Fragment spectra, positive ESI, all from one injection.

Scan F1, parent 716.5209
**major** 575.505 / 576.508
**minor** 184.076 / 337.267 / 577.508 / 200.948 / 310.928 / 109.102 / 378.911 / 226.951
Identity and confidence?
Fragments: 576.508 C33H71NO4P+, 575.505 C37H67O4+, 184.076 C12H10NO+. The ion is C39H75NO8P+. Likely class: Glycerophospholipids. Estimated probability 1.00. Retention 524 s.

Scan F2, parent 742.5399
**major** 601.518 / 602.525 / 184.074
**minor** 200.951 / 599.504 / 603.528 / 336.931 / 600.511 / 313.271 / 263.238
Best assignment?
Assigned ions: 602.525 C35H73NO4P+, 601.518 C39H69O4+, 600.511 C35H71NO4P+, 599.504 C39H67O4+, 313.271 C19H37O3+, 184.074 C5H15NO4P+. The ion is C41H77NO8P+. Likely class: Glycerophospholipids. Estimated probability 0.99. Retention 524 s.

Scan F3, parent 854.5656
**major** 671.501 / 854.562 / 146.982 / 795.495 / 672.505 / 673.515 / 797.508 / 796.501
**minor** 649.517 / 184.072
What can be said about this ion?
Assigned ions: 797.508 C45H75NaO8P+, 795.495 C45H73NaO8P+, 672.505 C39H72NNaO4P+, 146.982 C2H5NaO4P+. Ion C48H82NNaO8P+, likely [M+Na]+ of C48H82NO8P; structure open. Likely class: Glycerophospholipids. Estimated probability 0.94. Retention 540 s.

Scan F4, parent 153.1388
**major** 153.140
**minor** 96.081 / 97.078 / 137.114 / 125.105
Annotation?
The ion is C9H17N2+. Likely class: Azepanes. Estimated probability 1.00. Retention 710 s.

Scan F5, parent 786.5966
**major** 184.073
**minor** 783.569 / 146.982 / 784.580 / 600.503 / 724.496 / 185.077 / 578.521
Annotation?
The ion is C44H85NO8P+. Likely class: Glycerophospholipids. Estimated probability 0.99. Retention 727 s.

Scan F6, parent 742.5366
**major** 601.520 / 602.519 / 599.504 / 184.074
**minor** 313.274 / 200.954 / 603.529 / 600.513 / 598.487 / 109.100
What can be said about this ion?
Fragment formulas: 601.520 C39H69O4+, 599.504 C39H67O4+. The ion is C41H77NO8P+. Likely class: Glycerophospholipids. Estimated probability 0.99. Retention 487 s.

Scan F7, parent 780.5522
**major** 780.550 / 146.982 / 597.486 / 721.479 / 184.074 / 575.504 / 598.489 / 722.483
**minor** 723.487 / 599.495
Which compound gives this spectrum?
The ion is C42H80NNaO8P+. Likely class: Glycerophospholipids. Estimated probability 0.98. Retention 622 s.

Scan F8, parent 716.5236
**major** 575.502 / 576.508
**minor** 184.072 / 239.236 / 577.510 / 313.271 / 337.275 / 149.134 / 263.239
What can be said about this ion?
The ion is C39H75NO8P+. Likely class: Glycerophospholipids. Estimated probability 1.00. Retention 475 s.

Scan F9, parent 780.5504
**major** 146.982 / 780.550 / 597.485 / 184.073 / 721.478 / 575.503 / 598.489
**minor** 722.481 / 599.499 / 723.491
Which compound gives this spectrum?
Fragments: 721.478 C39H71NaO8P+, 575.503 C37H67O4+, 146.982 C2H5NaO4P+. The ion is C42H80NNaO8P+. Likely class: Glycerophospholipids. Estimated probability 0.98. Retention 726 s.

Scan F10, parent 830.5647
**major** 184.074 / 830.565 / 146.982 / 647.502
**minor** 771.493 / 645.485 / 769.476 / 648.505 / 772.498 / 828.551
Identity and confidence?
The ion is C46H82NNaO8P+. Likely class: Glycerophospholipids. Estimated probability 0.94. Retention 565 s.

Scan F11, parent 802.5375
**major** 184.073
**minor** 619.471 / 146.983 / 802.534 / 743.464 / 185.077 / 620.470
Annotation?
The ion is C44H78NNaO8P+. Likely class: Glycerophospholipids. Estimated probability 0.94. Retention 481 s.

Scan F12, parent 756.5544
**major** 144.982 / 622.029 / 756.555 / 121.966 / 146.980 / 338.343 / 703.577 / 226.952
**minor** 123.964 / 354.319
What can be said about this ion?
Unknown. Retention 512 s.

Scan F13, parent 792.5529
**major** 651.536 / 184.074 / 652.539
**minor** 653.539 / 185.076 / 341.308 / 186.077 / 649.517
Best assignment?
Peaks explained: 652.539 C39H75NO4P+, 651.536 C43H71O4+, 184.074 C5H15NO4P+. The ion is C45H79NO8P+. Likely class: Glycerophospholipids. Estimated probability 1.00. Retention 537 s.

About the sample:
Instrument: maXis
Sample metadata: method: C18 reverse phase, ESI positive, maXis II; run type: blank
Project: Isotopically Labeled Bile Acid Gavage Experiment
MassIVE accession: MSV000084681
